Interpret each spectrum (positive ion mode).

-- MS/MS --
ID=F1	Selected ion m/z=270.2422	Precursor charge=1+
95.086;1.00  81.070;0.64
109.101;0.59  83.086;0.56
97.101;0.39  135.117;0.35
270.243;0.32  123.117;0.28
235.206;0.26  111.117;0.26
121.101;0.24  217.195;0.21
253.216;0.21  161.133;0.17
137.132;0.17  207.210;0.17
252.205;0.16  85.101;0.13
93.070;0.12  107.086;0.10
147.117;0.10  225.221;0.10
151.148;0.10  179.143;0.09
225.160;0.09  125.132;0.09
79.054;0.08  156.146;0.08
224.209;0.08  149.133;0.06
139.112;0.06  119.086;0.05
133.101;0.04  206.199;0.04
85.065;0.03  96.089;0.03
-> The ion is C16H32NO2+. RT 10.9 min.
Peaks:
- m/z 79.054 C6H7+ (C10H25NO2 lost)
- m/z 81.070 C6H9+ (C10H23NO2 lost)
- m/z 83.086 C6H11+ (C10H21NO2 lost)
- m/z 85.101 C6H13+ (C10H19NO2 lost)
- m/z 93.070 C7H9+ (C9H23NO2 lost)
- m/z 95.086 C7H11+ (C9H21NO2 lost)
- m/z 97.101 C7H13+ (C9H19NO2 lost)
- m/z 107.086 C8H11+ (C8H21NO2 lost)
- m/z 109.101 C8H13+ (C8H19NO2 lost)
- m/z 111.117 C8H15+ (C8H17NO2 lost)
- m/z 119.086 C9H11+ (C7H21NO2 lost)
- m/z 121.101 C9H13+ (C7H19NO2 lost)
- m/z 123.117 C9H15+ (C7H17NO2 lost)
- m/z 125.132 C9H17+ (C7H15NO2 lost)
- m/z 135.117 C10H15+ (C6H17NO2 lost)
- m/z 137.132 C10H17+ (C6H15NO2 lost)
- m/z 139.112 C9H15O+ (C7H17NO lost)
- m/z 147.117 C11H15+ (C5H17NO2 lost)
- m/z 151.148 C11H19+ (C5H13NO2 lost)
- m/z 207.210 C15H27+ (CH5NO2 lost)
- m/z 217.195 C16H25+ (2 H2O + NH3 lost)
- m/z 225.221 C15H29O+ (CH3NO lost)
- m/z 235.206 C16H27O+ (H2O + NH3 lost)
- m/z 253.216 C16H29O2+ (NH3 lost)
- m/z 270.243 C16H32NO2+ precursor

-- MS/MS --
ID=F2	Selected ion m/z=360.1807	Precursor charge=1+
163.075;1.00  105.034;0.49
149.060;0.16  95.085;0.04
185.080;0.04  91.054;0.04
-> The ion is C20H26NO5+. RT 11.0 min.
Peaks:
- m/z 95.085 C7H11+
- m/z 105.034 C7H5O+
- m/z 149.060 C9H9O2+
- m/z 163.075 C10H11O2+ (C10H15NO3 lost)

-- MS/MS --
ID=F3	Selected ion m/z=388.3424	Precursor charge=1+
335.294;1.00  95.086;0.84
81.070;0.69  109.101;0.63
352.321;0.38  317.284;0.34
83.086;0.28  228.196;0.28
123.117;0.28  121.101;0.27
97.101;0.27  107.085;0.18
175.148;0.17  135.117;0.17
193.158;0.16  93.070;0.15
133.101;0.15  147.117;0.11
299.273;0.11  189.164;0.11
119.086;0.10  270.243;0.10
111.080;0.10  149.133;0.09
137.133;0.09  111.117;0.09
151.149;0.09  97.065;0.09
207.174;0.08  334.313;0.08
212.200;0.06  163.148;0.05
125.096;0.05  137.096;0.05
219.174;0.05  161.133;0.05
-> The ion is C22H46NO4+. RT 11.0 min.
Peaks:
- m/z 81.070 C6H9+
- m/z 83.086 C6H11+
- m/z 93.070 C7H9+
- m/z 95.086 C7H11+
- m/z 97.065 C6H9O+
- m/z 97.101 C7H13+
- m/z 107.085 C8H11+
- m/z 109.101 C8H13+
- m/z 111.080 C7H11O+
- m/z 111.117 C8H15+
- m/z 119.086 C9H11+
- m/z 121.101 C9H13+
- m/z 123.117 C9H15+
- m/z 125.096 C8H13O+
- m/z 133.101 C10H13+
- m/z 135.117 C10H15+
- m/z 137.096 C9H13O+
- m/z 137.133 C10H17+
- m/z 147.117 C11H15+
- m/z 149.133 C11H17+
- m/z 151.149 C11H19+
- m/z 161.133 C12H17+
- m/z 163.148 C12H19+
- m/z 175.148 C13H19+
- m/z 189.164 C14H21+ (C8H25NO4 lost)
- m/z 193.158 C13H21O+ (C9H25NO3 lost)
- m/z 207.174 C14H23O+ (C8H23NO3 lost)
- m/z 212.200 C13H26NO+ (C9H20O3 lost)
- m/z 228.196 C13H26NO2+ (C9H20O2 lost)
- m/z 270.243 C16H32NO2+ (C6H14O2 lost)
- m/z 299.273 C22H35+ (H11NO4 lost)
- m/z 317.284 C22H37O+ (H9NO3 lost)
- m/z 335.294 C22H39O2+ (2 H2O + NH3 lost)
- m/z 352.321 C22H42NO2+ (2 H2O lost)

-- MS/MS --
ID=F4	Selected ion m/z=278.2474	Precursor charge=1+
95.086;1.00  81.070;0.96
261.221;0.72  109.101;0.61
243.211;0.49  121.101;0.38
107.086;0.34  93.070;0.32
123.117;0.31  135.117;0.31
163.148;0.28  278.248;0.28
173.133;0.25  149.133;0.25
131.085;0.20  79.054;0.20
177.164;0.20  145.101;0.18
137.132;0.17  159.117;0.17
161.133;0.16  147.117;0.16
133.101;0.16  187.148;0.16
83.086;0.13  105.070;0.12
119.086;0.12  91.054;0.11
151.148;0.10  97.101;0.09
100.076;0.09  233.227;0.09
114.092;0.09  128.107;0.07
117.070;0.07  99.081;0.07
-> The ion is C18H32NO+. RT 11.0 min.
Peaks:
- m/z 79.054 C6H7+ (C12H25NO lost)
- m/z 81.070 C6H9+ (C12H23NO lost)
- m/z 83.086 C6H11+ (C12H21NO lost)
- m/z 91.054 C7H7+ (C11H25NO lost)
- m/z 93.070 C7H9+ (C11H23NO lost)
- m/z 95.086 C7H11+ (C11H21NO lost)
- m/z 97.101 C7H13+ (C11H19NO lost)
- m/z 99.081 C6H11O+ (C12H21N lost)
- m/z 100.076 C5H10NO+ (C13H22 lost)
- m/z 105.070 C8H9+ (C10H23NO lost)
- m/z 107.086 C8H11+ (C10H21NO lost)
- m/z 109.101 C8H13+ (C10H19NO lost)
- m/z 114.092 C6H12NO+ (C12H20 lost)
- m/z 117.070 C9H9+ (C9H23NO lost)
- m/z 119.086 C9H11+ (C9H21NO lost)
- m/z 121.101 C9H13+ (C9H19NO lost)
- m/z 123.117 C9H15+ (C9H17NO lost)
- m/z 128.107 C7H14NO+ (C11H18 lost)
- m/z 131.085 C10H11+ (C8H21NO lost)
- m/z 133.101 C10H13+ (C8H19NO lost)
- m/z 135.117 C10H15+ (C8H17NO lost)
- m/z 137.132 C10H17+ (C8H15NO lost)
- m/z 145.101 C11H13+ (C7H19NO lost)
- m/z 147.117 C11H15+ (C7H17NO lost)
- m/z 149.133 C11H17+ (C7H15NO lost)
- m/z 151.148 C11H19+ (C7H13NO lost)
- m/z 161.133 C12H17+ (C6H15NO lost)
- m/z 163.148 C12H19+ (C6H13NO lost)
- m/z 177.164 C13H21+ (C5H11NO lost)
- m/z 233.227 C17H29+ (CH3NO lost)
- m/z 243.211 C18H27+ (H2O + NH3 lost)
- m/z 261.221 C18H29O+ (NH3 lost)
- m/z 278.248 C18H32NO+ precursor

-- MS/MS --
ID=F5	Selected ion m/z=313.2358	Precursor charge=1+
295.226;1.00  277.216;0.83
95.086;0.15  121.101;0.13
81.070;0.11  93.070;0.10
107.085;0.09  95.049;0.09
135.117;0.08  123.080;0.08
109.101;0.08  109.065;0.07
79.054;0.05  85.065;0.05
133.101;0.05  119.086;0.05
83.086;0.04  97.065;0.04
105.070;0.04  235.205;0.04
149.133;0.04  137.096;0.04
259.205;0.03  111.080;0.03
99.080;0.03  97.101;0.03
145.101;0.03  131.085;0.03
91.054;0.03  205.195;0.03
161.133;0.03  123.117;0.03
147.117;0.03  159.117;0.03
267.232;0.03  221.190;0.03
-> Ion C18H33O4+, likely [M+H]+ of C18H32O4; structure open. RT 11.0 min.
Peaks:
- m/z 79.054 C6H7+
- m/z 81.070 C6H9+
- m/z 83.086 C6H11+
- m/z 85.065 C5H9O+
- m/z 93.070 C7H9+
- m/z 95.049 C6H7O+
- m/z 95.086 C7H11+
- m/z 97.065 C6H9O+
- m/z 107.085 C8H11+
- m/z 109.065 C7H9O+
- m/z 109.101 C8H13+
- m/z 119.086 C9H11+ (C9H22O4 lost)
- m/z 121.101 C9H13+ (C9H20O4 lost)
- m/z 123.080 C8H11O+ (C10H22O3 lost)
- m/z 133.101 C10H13+ (C8H20O4 lost)
- m/z 135.117 C10H15+ (C8H18O4 lost)
- m/z 277.216 C18H29O2+ (2 H2O lost)
- m/z 295.226 C18H31O3+ (H2O lost)

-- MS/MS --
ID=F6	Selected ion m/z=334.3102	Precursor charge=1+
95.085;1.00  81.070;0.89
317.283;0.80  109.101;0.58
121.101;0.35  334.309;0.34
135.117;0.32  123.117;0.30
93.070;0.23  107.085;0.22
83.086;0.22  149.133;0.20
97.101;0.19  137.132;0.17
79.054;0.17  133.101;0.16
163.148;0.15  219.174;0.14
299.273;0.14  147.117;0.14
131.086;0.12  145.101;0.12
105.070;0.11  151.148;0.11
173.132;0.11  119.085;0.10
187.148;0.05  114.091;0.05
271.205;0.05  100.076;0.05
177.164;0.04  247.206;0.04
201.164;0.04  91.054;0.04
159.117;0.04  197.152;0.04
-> The ion is C22H40NO+. RT 11.1 min.
Peaks:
- m/z 79.054 C6H7+
- m/z 81.070 C6H9+
- m/z 83.086 C6H11+
- m/z 93.070 C7H9+
- m/z 95.085 C7H11+
- m/z 97.101 C7H13+
- m/z 100.076 C5H10NO+
- m/z 105.070 C8H9+
- m/z 107.085 C8H11+
- m/z 109.101 C8H13+
- m/z 114.091 C6H12NO+
- m/z 119.085 C9H11+
- m/z 121.101 C9H13+
- m/z 123.117 C9H15+
- m/z 131.086 C10H11+
- m/z 133.101 C10H13+
- m/z 135.117 C10H15+ (C12H25NO lost)
- m/z 137.132 C10H17+ (C12H23NO lost)
- m/z 145.101 C11H13+ (C11H27NO lost)
- m/z 147.117 C11H15+ (C11H25NO lost)
- m/z 149.133 C11H17+ (C11H23NO lost)
- m/z 151.148 C11H19+ (C11H21NO lost)
- m/z 163.148 C12H19+ (C10H21NO lost)
- m/z 173.132 C13H17+ (C9H23NO lost)
- m/z 177.164 C13H21+ (C9H19NO lost)
- m/z 219.174 C15H23O+ (C7H17N lost)
- m/z 247.206 C17H27O+ (C5H13N lost)
- m/z 299.273 C22H35+ (H2O + NH3 lost)
- m/z 317.283 C22H37O+ (NH3 lost)
- m/z 334.309 C22H40NO+ precursor

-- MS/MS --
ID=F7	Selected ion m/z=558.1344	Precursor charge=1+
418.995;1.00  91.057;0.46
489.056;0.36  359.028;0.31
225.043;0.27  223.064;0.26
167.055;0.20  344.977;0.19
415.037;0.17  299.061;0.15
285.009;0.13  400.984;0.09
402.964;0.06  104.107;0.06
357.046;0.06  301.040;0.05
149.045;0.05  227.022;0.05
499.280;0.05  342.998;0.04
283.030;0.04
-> No annotation. RT 11.1 min.

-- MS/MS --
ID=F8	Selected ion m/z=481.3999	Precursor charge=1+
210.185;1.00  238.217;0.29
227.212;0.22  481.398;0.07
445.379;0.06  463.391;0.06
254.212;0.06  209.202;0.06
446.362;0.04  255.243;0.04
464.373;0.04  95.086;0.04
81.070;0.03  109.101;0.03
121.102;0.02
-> The ion is C28H53N2O4+. RT 11.1 min.
Peaks:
- m/z 209.202 C13H25N2+
- m/z 210.185 C13H24NO+
- m/z 227.212 C13H27N2O+
- m/z 238.217 C15H28NO+
- m/z 254.212 C15H28NO2+
- m/z 255.243 C15H31N2O+
- m/z 445.379 C28H49N2O2+ (2 H2O lost)
- m/z 446.362 C28H48NO3+ (H2O + NH3 lost)
- m/z 463.391 C28H51N2O3+ (H2O lost)
- m/z 481.398 C28H53N2O4+ precursor

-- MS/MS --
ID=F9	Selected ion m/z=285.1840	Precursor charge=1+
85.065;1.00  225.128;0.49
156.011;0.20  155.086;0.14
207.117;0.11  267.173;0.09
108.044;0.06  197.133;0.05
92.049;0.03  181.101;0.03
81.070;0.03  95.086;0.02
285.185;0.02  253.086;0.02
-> The ion is C19H25O2+. RT 11.2 min.
Peaks:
- m/z 85.065 C5H9O+
- m/z 155.086 C12H11+ (C7H14O2 lost)
- m/z 197.133 C15H17+ (C4H8O2 lost)
- m/z 207.117 C16H15+ (C3H10O2 lost)
- m/z 225.128 C16H17O+ (C3H8O lost)
- m/z 267.173 C19H23O+ (H2O lost)
- m/z 285.185 C19H25O2+ precursor

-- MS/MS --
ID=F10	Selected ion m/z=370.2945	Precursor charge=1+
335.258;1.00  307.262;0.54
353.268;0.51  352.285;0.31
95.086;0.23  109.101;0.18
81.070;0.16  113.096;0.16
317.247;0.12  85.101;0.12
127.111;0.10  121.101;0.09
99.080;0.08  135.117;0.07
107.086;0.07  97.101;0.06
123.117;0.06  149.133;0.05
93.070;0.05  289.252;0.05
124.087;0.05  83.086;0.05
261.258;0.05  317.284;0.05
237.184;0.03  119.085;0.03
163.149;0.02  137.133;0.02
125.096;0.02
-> The ion is C21H40NO4+. RT 11.2 min.
Peaks:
- m/z 81.070 C6H9+
- m/z 83.086 C6H11+
- m/z 85.101 C6H13+
- m/z 93.070 C7H9+
- m/z 95.086 C7H11+
- m/z 97.101 C7H13+
- m/z 99.080 C6H11O+
- m/z 107.086 C8H11+
- m/z 109.101 C8H13+
- m/z 113.096 C7H13O+
- m/z 121.101 C9H13+
- m/z 123.117 C9H15+
- m/z 127.111 C8H15O+
- m/z 135.117 C10H15+
- m/z 149.133 C11H17+
- m/z 261.258 C19H33+ (C2H7NO4 lost)
- m/z 289.252 C20H33O+ (CH7NO3 lost)
- m/z 307.262 C20H35O2+ (CH5NO2 lost)
- m/z 317.247 C21H33O2+ (2 H2O + NH3 lost)
- m/z 335.258 C21H35O3+ (H2O + NH3 lost)
- m/z 352.285 C21H38NO3+ (H2O lost)
- m/z 353.268 C21H37O4+ (NH3 lost)

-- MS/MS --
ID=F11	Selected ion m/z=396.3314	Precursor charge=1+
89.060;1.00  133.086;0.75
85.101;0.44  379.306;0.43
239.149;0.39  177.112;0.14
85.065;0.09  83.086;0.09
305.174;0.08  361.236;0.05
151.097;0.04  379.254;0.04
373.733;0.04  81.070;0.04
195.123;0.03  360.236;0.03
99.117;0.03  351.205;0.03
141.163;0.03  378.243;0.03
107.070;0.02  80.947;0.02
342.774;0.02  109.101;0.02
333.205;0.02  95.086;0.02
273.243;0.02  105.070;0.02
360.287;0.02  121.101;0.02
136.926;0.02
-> Ion C20H46NO6+, likely [M+NH4]+ of C20H42O6; structure open. RT 11.2 min.
Peaks:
- m/z 83.086 C6H11+
- m/z 85.065 C5H9O+
- m/z 85.101 C6H13+
- m/z 89.060 C4H9O2+
- m/z 133.086 C6H13O3+
- m/z 151.097 C6H15O4+
- m/z 177.112 C8H17O4+
- m/z 239.149 C10H23O6+ (C10H23N lost)
- m/z 379.306 C20H43O6+ (NH3 lost)
Candidates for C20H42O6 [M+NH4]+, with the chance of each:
- 0.52 2-[2-[2-[2-(2-decoxyethoxy)ethoxy]ethoxy]ethoxy]ethanol, CCCCCCCCCCOCCOCCOCCOCCOCCO
- 0.06 CCCCC(C)CCCCOCCOCCOCCOCCOCCO
- 0.05 CCCCCCC(C)CCOCCOCCOCCOCCOCCO
- 0.04 CC(C)CCCCCCCOCCOCCOCCOCCOCCO
- 0.04 CCCCCC(C)CCCOCCOCCOCCOCCOCCO
- 0.29 none of these

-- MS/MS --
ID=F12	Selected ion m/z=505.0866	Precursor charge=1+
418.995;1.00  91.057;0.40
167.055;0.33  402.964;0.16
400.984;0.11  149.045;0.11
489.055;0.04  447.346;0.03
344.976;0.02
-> Unknown. RT 11.2 min.

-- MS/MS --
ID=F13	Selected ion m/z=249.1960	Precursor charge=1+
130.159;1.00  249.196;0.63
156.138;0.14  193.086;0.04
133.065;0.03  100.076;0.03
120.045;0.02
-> Ion C15H25N2O+, likely [M+H]+ of C15H24N2O; structure open. Class: Benzene and substituted derivatives. RT 11.2 min.
Peaks:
- m/z 130.159 C8H20N+ (C7H5NO lost)
- m/z 156.138 C9H18NO+ (C6H7N lost)
- m/z 249.196 C15H25N2O+ precursor
Candidates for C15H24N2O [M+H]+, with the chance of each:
- 0.46 1,1-dibutyl-3-phenylurea, CCCCN(CCCC)C(=O)Nc1ccccc1
- 0.11 CC(C)CN(CC(C)C)C(=O)Nc1ccccc1
- 0.43 none of these

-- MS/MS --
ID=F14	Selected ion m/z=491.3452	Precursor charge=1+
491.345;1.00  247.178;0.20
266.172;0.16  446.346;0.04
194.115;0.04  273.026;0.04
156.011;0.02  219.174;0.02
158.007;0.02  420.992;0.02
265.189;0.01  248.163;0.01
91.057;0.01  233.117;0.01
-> Ion C26H48N2NaO5+, likely [M+Na]+ of C26H48N2O5; structure open. RT 11.2 min.
Peaks:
- m/z 158.007 C3H5NNaO5+
- m/z 194.115 C9H17NNaO2+
- m/z 219.174 C15H23O+
- m/z 247.178 C13H24N2NaO+
- m/z 248.163 C13H23NNaO2+
- m/z 265.189 C13H26N2NaO2+
- m/z 266.172 C13H25NNaO3+
- m/z 491.345 C26H48N2NaO5+ precursor

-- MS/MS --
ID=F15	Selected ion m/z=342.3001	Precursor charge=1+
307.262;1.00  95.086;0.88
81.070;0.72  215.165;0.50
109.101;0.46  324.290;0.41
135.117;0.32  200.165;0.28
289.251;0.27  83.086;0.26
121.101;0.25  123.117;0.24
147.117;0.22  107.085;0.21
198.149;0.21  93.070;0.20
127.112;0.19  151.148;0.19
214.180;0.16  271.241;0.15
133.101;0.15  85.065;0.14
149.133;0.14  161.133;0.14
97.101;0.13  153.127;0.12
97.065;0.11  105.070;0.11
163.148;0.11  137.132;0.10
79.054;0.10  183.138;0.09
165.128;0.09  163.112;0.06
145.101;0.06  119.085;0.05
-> The ion is C20H40NO3+. RT 11.3 min.
Peaks:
- m/z 79.054 C6H7+
- m/z 81.070 C6H9+
- m/z 83.086 C6H11+
- m/z 85.065 C5H9O+
- m/z 93.070 C7H9+
- m/z 95.086 C7H11+
- m/z 97.065 C6H9O+
- m/z 97.101 C7H13+
- m/z 105.070 C8H9+
- m/z 107.085 C8H11+
- m/z 109.101 C8H13+
- m/z 119.085 C9H11+
- m/z 121.101 C9H13+
- m/z 123.117 C9H15+
- m/z 127.112 C8H15O+
- m/z 133.101 C10H13+
- m/z 135.117 C10H15+
- m/z 137.132 C10H17+
- m/z 145.101 C11H13+ (C9H27NO3 lost)
- m/z 147.117 C11H15+ (C9H25NO3 lost)
- m/z 149.133 C11H17+ (C9H23NO3 lost)
- m/z 151.148 C11H19+ (C9H21NO3 lost)
- m/z 153.127 C10H17O+ (C10H23NO2 lost)
- m/z 161.133 C12H17+ (C8H23NO3 lost)
- m/z 163.112 C11H15O+ (C9H25NO2 lost)
- m/z 163.148 C12H19+ (C8H21NO3 lost)
- m/z 165.128 C11H17O+ (C9H23NO2 lost)
- m/z 183.138 C11H19O2+ (C9H21NO lost)
- m/z 198.149 C11H20NO2+ (C9H20O lost)
- m/z 200.165 C11H22NO2+ (C9H18O lost)
- m/z 214.180 C12H24NO2+ (C8H16O lost)
- m/z 215.165 C12H23O3+ (C8H17N lost)
- m/z 271.241 C20H31+ (H9NO3 lost)
- m/z 289.251 C20H33O+ (2 H2O + NH3 lost)
- m/z 307.262 C20H35O2+ (H2O + NH3 lost)
- m/z 324.290 C20H38NO2+ (H2O lost)

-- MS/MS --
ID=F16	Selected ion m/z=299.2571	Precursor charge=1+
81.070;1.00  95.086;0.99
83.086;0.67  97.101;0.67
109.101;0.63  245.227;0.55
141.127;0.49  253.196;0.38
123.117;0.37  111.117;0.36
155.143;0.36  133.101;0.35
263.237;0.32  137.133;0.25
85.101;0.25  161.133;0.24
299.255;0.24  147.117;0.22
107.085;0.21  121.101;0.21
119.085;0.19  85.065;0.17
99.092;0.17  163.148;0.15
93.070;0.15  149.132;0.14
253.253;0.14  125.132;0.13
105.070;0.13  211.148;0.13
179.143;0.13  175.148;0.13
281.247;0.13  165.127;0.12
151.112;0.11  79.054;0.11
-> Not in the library, but it fragments like FA 18:2 offset by +18.0106 = +H2O. 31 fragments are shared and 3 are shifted. That gives C18H35O3+. Probably water added: a hydrated form, or a less dehydrated ion of the same compound; the site is not known. Treat the relationship as a lead only. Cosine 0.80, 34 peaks. RT 11.3 min.
Peaks:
- m/z 81.070 C6H9+
- m/z 83.086 C6H11+
- m/z 85.065 C5H9O+
- m/z 85.101 C6H13+
- m/z 93.070 C7H9+
- m/z 95.086 C7H11+
- m/z 97.101 C7H13+
- m/z 105.070 C8H9+ (C10H26O3 lost)
- m/z 107.085 C8H11+ (C10H24O3 lost)
- m/z 109.101 C8H13+ (C10H22O3 lost)
- m/z 111.117 C8H15+ (C10H20O3 lost)
- m/z 119.085 C9H11+ (C9H24O3 lost)
- m/z 121.101 C9H13+ (C9H22O3 lost)
- m/z 123.117 C9H15+ (C9H20O3 lost)
- m/z 125.132 C9H17+ (C9H18O3 lost)
- m/z 133.101 C10H13+ (C8H22O3 lost)
- m/z 137.133 C10H17+ (C8H18O3 lost)
- m/z 141.127 C9H17O+ (C9H18O2 lost)
- m/z 147.117 C11H15+ (C7H20O3 lost)
- m/z 149.132 C11H17+ (C7H18O3 lost)
- m/z 151.112 C10H15O+ (C8H20O2 lost)
- m/z 155.143 C10H19O+ (C8H16O2 lost)
- m/z 161.133 C12H17+ (C6H18O3 lost)
- m/z 163.148 C12H19+ (C6H16O3 lost)
- m/z 245.227 C18H29+ (3 H2O lost)
- m/z 263.237 C18H31O+ (2 H2O lost)
- m/z 281.247 C18H33O2+ (H2O lost)
- m/z 299.255 C18H35O3+ precursor

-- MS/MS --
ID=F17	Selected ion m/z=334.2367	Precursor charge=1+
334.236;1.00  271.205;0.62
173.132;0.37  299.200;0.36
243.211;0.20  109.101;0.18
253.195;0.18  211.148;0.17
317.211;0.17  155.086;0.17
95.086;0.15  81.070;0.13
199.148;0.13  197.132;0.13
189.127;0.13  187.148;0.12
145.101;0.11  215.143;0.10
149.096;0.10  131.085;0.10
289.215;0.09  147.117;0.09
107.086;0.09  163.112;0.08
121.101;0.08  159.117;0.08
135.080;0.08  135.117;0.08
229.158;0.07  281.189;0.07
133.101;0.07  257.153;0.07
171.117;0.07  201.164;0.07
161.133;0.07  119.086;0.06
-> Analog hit: parthenolide | C=C1C(=O)OC2C1CCC(C)=CCCC1(C)OC21 | [M+NH4]+ | delta +68.0626 | +C5H8. 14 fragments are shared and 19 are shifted. Formula C20H28O3, [M+NH4]+. The formula is firmer than the structure. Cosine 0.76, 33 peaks. RT 11.4 min.
Peaks:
- m/z 81.070 C6H9+
- m/z 95.086 C7H11+
- m/z 107.086 C8H11+
- m/z 109.101 C8H13+
- m/z 119.086 C9H11+
- m/z 121.101 C9H13+
- m/z 131.085 C10H11+
- m/z 133.101 C10H13+
- m/z 135.117 C10H15+ (C10H17NO3 lost)
- m/z 145.101 C11H13+ (C9H19NO3 lost)
- m/z 147.117 C11H15+ (C9H17NO3 lost)
- m/z 155.086 C12H11+ (C8H21NO3 lost)
- m/z 159.117 C12H15+ (C8H17NO3 lost)
- m/z 161.133 C12H17+ (C8H15NO3 lost)
- m/z 163.112 C11H15O+ (C9H17NO2 lost)
- m/z 171.117 C13H15+ (C7H17NO3 lost)
- m/z 173.132 C13H17+ (C7H15NO3 lost)
- m/z 187.148 C14H19+ (C6H13NO3 lost)
- m/z 189.127 C13H17O+ (C7H15NO2 lost)
- m/z 199.148 C15H19+ (C5H13NO3 lost)
- m/z 201.164 C15H21+ (C5H11NO3 lost)
- m/z 215.143 C15H19O+ (C5H13NO2 lost)
- m/z 229.158 C16H21O+ (C4H11NO2 lost)
- m/z 243.211 C18H27+ (C2H5NO3 lost)
- m/z 253.195 C19H25+ (CH7NO3 lost)
- m/z 257.153 C17H21O2+ (C3H11NO lost)
- m/z 271.205 C19H27O+ (CH5NO2 lost)
- m/z 281.189 C20H25O+ (2 H2O + NH3 lost)
- m/z 299.200 C20H27O2+ (H2O + NH3 lost)
- m/z 317.211 C20H29O3+ (NH3 lost)
- m/z 334.236 C20H32NO3+ precursor

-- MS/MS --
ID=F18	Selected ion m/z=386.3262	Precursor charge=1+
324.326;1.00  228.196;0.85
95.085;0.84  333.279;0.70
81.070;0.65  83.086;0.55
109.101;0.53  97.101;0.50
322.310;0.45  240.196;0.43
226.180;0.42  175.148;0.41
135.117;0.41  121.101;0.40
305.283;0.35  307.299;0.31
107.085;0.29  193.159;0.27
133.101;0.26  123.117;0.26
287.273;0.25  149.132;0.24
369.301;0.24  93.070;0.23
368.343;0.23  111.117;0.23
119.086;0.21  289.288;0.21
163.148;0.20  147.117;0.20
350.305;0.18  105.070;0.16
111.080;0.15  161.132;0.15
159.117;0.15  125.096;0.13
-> The ion is C22H44NO4+. RT 11.4 min.
Peaks:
- m/z 81.070 C6H9+
- m/z 83.086 C6H11+
- m/z 93.070 C7H9+
- m/z 95.085 C7H11+
- m/z 97.101 C7H13+
- m/z 105.070 C8H9+
- m/z 107.085 C8H11+
- m/z 109.101 C8H13+
- m/z 111.080 C7H11O+
- m/z 111.117 C8H15+
- m/z 119.086 C9H11+
- m/z 121.101 C9H13+
- m/z 123.117 C9H15+
- m/z 125.096 C8H13O+
- m/z 133.101 C10H13+
- m/z 135.117 C10H15+
- m/z 147.117 C11H15+
- m/z 149.132 C11H17+
- m/z 159.117 C12H15+
- m/z 161.132 C12H17+
- m/z 163.148 C12H19+
- m/z 175.148 C13H19+
- m/z 193.159 C13H21O+ (C9H23NO3 lost)
- m/z 226.180 C13H24NO2+ (C9H20O2 lost)
- m/z 228.196 C13H26NO2+ (C9H18O2 lost)
- m/z 240.196 C14H26NO2+ (C8H18O2 lost)
- m/z 287.273 C21H35+ (CH9NO4 lost)
- m/z 289.288 C21H37+ (CH7NO4 lost)
- m/z 305.283 C21H37O+ (CH7NO3 lost)
- m/z 307.299 C21H39O+ (CH5NO3 lost)
- m/z 322.310 C21H40NO+ (CH2O2 + H2O lost)
- m/z 324.326 C21H42NO+ (CH2O3 lost)
- m/z 333.279 C22H37O2+ (2 H2O + NH3 lost)
- m/z 350.305 C22H40NO2+ (2 H2O lost)
- m/z 369.301 C22H41O4+ (NH3 lost)
